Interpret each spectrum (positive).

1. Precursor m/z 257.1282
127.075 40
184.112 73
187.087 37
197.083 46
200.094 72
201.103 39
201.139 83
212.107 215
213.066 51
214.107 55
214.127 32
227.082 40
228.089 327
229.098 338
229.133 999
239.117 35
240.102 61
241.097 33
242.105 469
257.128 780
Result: Composition C15H17N2O2+; not identified further. Confidence 1.00. tR 11.4 min.
Peak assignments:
m/z 127.075 C7H11O2+
m/z 184.112 C13H14N+ loss of C2H3NO2
m/z 201.139 C13H17N2+ loss of C2O2
m/z 212.107 C14H14NO+ loss of CH3NO
m/z 213.066 C12H9N2O2+ loss of C3H8
m/z 227.082 C13H11N2O2+ loss of C2H6
m/z 228.089 C13H12N2O2+•
m/z 229.133 C14H17N2O+ loss of CO
m/z 240.102 C15H14NO2+ loss of NH3
m/z 242.105 C14H14N2O2+•
m/z 257.128 C15H17N2O2+ precursor

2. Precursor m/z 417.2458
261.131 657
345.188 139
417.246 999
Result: C19H38NaO8+; most likely C19H38O8 as [M+Na]+. No structure assigned. Confidence 0.93. tR 11.2 min.
Peak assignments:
m/z 261.131 C10H22NaO6+
m/z 345.188 C15H30NaO7+ loss of C4H8O
m/z 417.246 C19H38NaO8+ precursor

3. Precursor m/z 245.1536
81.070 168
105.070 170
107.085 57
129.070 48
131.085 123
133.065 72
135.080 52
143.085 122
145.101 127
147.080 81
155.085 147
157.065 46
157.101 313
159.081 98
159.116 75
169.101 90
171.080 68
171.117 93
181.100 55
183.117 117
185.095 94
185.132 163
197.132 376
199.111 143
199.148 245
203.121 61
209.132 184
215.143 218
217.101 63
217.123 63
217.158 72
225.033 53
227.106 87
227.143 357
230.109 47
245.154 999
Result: Composition C16H21O2+; not identified further. Confidence 1.00. tR 11.5 min.
Peak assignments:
m/z 81.070 C6H9+
m/z 105.070 C8H9+
m/z 107.085 C8H11+
m/z 129.070 C10H9+
m/z 131.085 C10H11+
m/z 133.065 C9H9O+
m/z 135.080 C9H11O+
m/z 143.085 C11H11+
m/z 145.101 C11H13+
m/z 147.080 C10H11O+ loss of C6H10O
m/z 155.085 C12H11+ loss of C4H10O2
m/z 157.065 C11H9O+ loss of C5H12O
m/z 157.101 C12H13+ loss of C4H8O2
m/z 159.081 C11H11O+ loss of C5H10O
m/z 159.116 C12H15+ loss of C4H6O2
m/z 169.101 C13H13+ loss of C3H8O2
m/z 171.080 C12H11O+ loss of C4H10O
m/z 171.117 C13H15+ loss of C3H6O2
m/z 181.100 C14H13+ loss of C2H8O2
m/z 183.117 C14H15+ loss of C2H6O2
m/z 185.095 C13H13O+ loss of C3H8O
m/z 185.132 C14H17+ loss of C2H4O2
m/z 197.132 C15H17+ loss of CH4O2
m/z 199.111 C14H15O+ loss of C2H6O
m/z 199.148 C15H19+ loss of CH2O2
m/z 209.132 C16H17+ loss of 2 H2O
m/z 215.143 C15H19O+ loss of CH2O
m/z 217.123 C14H17O2+ loss of C2H4
m/z 217.158 C15H21O+ loss of CO
m/z 227.143 C16H19O+ loss of H2O
m/z 245.154 C16H21O2+ precursor

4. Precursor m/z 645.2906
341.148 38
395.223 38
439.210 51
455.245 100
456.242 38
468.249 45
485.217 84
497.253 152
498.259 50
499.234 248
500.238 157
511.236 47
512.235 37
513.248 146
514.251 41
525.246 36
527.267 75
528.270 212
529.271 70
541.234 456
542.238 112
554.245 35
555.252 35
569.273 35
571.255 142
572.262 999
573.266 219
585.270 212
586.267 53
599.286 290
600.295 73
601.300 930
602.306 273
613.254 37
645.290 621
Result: C35H41N4O8+; most likely C35H40N4O8 as [M+H]+. No structure assigned. Likely class: Tetrapyrroles and derivatives. Confidence 0.92. tR 11.3 min.
Peak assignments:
m/z 439.210 C26H31O6+
m/z 468.249 C26H34N3O5+
m/z 500.238 C26H34N3O7+
m/z 513.248 C30H33N4O4+
m/z 571.255 C32H35N4O6+ loss of C3H6O2
m/z 585.270 C33H37N4O6+ loss of C2H4O2
m/z 599.286 C34H39N4O6+ loss of CH2O2
m/z 601.300 C34H41N4O6+ loss of CO2
m/z 645.290 C35H41N4O8+ precursor

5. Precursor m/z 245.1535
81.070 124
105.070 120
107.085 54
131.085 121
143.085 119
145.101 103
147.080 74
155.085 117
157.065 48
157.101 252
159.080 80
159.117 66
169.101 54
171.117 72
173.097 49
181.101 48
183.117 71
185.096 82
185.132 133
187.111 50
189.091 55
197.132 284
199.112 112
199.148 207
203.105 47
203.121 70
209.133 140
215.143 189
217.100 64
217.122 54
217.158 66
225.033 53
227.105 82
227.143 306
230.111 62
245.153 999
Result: Composition C16H21O2+; not identified further. Confidence 1.00. tR 11.5 min.
Peak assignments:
m/z 81.070 C6H9+
m/z 105.070 C8H9+
m/z 107.085 C8H11+
m/z 131.085 C10H11+
m/z 143.085 C11H11+
m/z 145.101 C11H13+
m/z 147.080 C10H11O+ loss of C6H10O
m/z 155.085 C12H11+ loss of C4H10O2
m/z 157.065 C11H9O+ loss of C5H12O
m/z 157.101 C12H13+ loss of C4H8O2
m/z 159.080 C11H11O+ loss of C5H10O
m/z 159.117 C12H15+ loss of C4H6O2
m/z 169.101 C13H13+ loss of C3H8O2
m/z 171.117 C13H15+ loss of C3H6O2
m/z 173.097 C12H13O+ loss of C4H8O
m/z 181.101 C14H13+ loss of C2H8O2
m/z 183.117 C14H15+ loss of C2H6O2
m/z 185.096 C13H13O+ loss of C3H8O
m/z 185.132 C14H17+ loss of C2H4O2
m/z 187.111 C13H15O+ loss of C3H6O
m/z 189.091 C12H13O2+ loss of C4H8
m/z 197.132 C15H17+ loss of CH4O2
m/z 199.112 C14H15O+ loss of C2H6O
m/z 199.148 C15H19+ loss of CH2O2
m/z 203.105 C13H15O2+ loss of C3H6
m/z 209.133 C16H17+ loss of 2 H2O
m/z 215.143 C15H19O+ loss of CH2O
m/z 217.122 C14H17O2+ loss of C2H4
m/z 217.158 C15H21O+ loss of CO
m/z 227.143 C16H19O+ loss of H2O
m/z 245.153 C16H21O2+ precursor

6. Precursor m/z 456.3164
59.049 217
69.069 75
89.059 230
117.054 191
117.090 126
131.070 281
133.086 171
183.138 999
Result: C21H46NO9+; most likely C21H42O9 as [M+NH4]+. No structure assigned. Confidence 0.94. tR 11.4 min.
Peak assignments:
m/z 59.049 C3H7O+
m/z 69.069 C5H9+
m/z 89.059 C4H9O2+
m/z 117.054 C5H9O3+
m/z 117.090 C6H13O2+
m/z 131.070 C6H11O3+
m/z 133.086 C6H13O3+
m/z 183.138 C11H19O2+
Structure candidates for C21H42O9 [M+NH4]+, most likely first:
0.04 CCCCCOCCOCCOCCOCCOCCOCCOCCC(=O)OC
0.04 CCC(C)COCCOCCOCCOCCOCCOCCOCCC(=O)OC
0.03 CCCCCCC(O)CC(=O)OCCOCCOCCOCCOCCOCCO (in silico)
0.89 none of these

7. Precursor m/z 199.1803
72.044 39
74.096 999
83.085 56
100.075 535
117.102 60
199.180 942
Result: C11H23N2O+; most likely C11H22N2O as [M+H]+. No structure assigned. Likely class: Organic carbonic acids and derivatives. Confidence 0.96. tR 11.5 min.
Peak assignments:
m/z 74.096 C4H12N+
m/z 83.085 C6H11+
m/z 100.075 C5H10NO+ loss of C6H13N
m/z 117.102 C5H13N2O+ loss of C6H10
m/z 199.180 C11H23N2O+ precursor
Structure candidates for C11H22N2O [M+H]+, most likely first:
0.46 3-cyclohexyl-1,1-diethylurea, CCN(CC)C(=O)NC1CCCCC1
0.54 none of these

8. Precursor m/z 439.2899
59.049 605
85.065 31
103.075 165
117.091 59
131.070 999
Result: C21H43O9+; most likely C21H42O9 as [M+H]+. No structure assigned. Likely class: Organooxygen compounds. Confidence 0.96. tR 11.6 min.
Peak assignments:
m/z 59.049 C3H7O+
m/z 103.075 C5H11O2+
m/z 117.091 C6H13O2+
m/z 131.070 C6H11O3+
Structure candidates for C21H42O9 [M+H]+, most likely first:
0.17 CC(O)COC(C)COC(C)COC(C)COC(C)COC(C)COC(C)C(=O)O (in silico)
0.08 CC(O)COC(C)COC(C)COC(C)COC(C)COC(C)COCCC(=O)O
0.75 none of these

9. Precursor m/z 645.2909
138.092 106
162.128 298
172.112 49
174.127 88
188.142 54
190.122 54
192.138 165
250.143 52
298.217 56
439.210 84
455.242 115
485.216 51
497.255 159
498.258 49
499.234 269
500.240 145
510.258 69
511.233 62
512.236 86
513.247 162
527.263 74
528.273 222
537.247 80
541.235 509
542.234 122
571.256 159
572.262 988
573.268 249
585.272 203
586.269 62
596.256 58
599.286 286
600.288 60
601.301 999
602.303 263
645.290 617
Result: C35H41N4O8+; most likely C35H40N4O8 as [M+H]+. No structure assigned. Likely class: Tetrapyrroles and derivatives. Confidence 0.91. tR 11.5 min.
Peak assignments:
m/z 138.092 C8H12NO+
m/z 162.128 C11H16N+
m/z 172.112 C12H14N+
m/z 174.127 C12H16N+
m/z 190.122 C12H16NO+
m/z 192.138 C12H18NO+
m/z 250.143 C14H20NO3+
m/z 298.217 C20H28NO+
m/z 499.234 C29H31N4O4+
m/z 510.258 C28H36N3O6+
m/z 512.236 C27H34N3O7+
m/z 513.247 C29H37O8+
m/z 528.273 C33H38NO5+
m/z 573.268 C32H37N4O6+ loss of C3H4O2
m/z 599.286 C34H39N4O6+ loss of CH2O2
m/z 601.301 C34H41N4O6+ loss of CO2
m/z 645.290 C35H41N4O8+ precursor

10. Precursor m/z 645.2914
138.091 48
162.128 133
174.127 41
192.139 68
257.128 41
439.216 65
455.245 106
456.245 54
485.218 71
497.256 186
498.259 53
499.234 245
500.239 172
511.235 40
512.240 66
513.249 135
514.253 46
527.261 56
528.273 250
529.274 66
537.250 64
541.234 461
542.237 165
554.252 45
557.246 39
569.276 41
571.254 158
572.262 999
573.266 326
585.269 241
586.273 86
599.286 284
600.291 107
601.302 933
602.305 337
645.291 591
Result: C35H41N4O8+; most likely C35H40N4O8 as [M+H]+. No structure assigned. Likely class: Tetrapyrroles and derivatives. Confidence 0.92. tR 11.5 min.
Peak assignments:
m/z 138.091 C8H12NO+
m/z 162.128 C11H16N+
m/z 174.127 C12H16N+
m/z 192.139 C12H18NO+
m/z 257.128 C15H17N2O2+
m/z 439.216 C32H27N2+
m/z 499.234 C29H31N4O4+
m/z 500.239 C26H34N3O7+
m/z 513.249 C30H33N4O4+
m/z 528.273 C33H38NO5+
m/z 541.234 C32H33N2O6+
m/z 554.252 C34H36NO6+ loss of CH5N3O2
m/z 571.254 C32H35N4O6+ loss of C3H6O2
m/z 572.262 C34H38NO7+ loss of CH3N3O
m/z 585.269 C33H37N4O6+ loss of C2H4O2
m/z 599.286 C34H39N4O6+ loss of CH2O2
m/z 601.302 C34H41N4O6+ loss of CO2
m/z 645.291 C35H41N4O8+ precursor

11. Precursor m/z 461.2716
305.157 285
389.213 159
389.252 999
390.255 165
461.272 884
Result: C21H42NaO9+; most likely C21H42O9 as [M+Na]+. No structure assigned. Confidence 0.91. tR 11.5 min.
Peak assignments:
m/z 305.157 C12H26NaO7+
m/z 389.213 C17H34NaO8+ loss of C4H8O
m/z 461.272 C21H42NaO9+ precursor
Structure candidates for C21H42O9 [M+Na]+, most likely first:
0.17 CC(O)COC(C)COC(C)COC(C)COC(C)COC(C)COCCC(=O)O
0.16 CCCCCCOCCOCCOCCOCCOCCOCCOCCC(=O)O
0.09 CC(O)COC(C)COC(C)COC(C)COC(C)COC(C)COC(C)C(=O)O (in silico)
0.58 none of these

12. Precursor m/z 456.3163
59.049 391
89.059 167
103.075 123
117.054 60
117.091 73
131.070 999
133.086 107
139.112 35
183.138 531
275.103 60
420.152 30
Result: C21H46NO9+; most likely C21H42O9 as [M+NH4]+. No structure assigned. Confidence 0.94. tR 11.5 min.
Peak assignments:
m/z 59.049 C3H7O+
m/z 89.059 C4H9O2+
m/z 103.075 C5H11O2+
m/z 117.054 C5H9O3+
m/z 117.091 C6H13O2+
m/z 131.070 C6H11O3+
m/z 133.086 C6H13O3+
m/z 183.138 C11H19O2+
Structure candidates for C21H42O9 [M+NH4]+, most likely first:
0.04 CCCCCOCCOCCOCCOCCOCCOCCOCCC(=O)OC
0.04 CCC(C)COCCOCCOCCOCCOCCOCCOCCC(=O)OC
0.03 CCCCCCC(O)CC(=O)OCCOCCOCCOCCOCCOCCO (in silico)
0.89 none of these

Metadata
Source given for the study: environmental samples
Mass spectrometer: Q Exactive
Preparation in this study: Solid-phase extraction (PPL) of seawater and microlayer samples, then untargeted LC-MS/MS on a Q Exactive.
Sample: extract: solid-phase extraction (PPL); setting: seaspray mesocosm; material: dissolved organic matter
Dataset: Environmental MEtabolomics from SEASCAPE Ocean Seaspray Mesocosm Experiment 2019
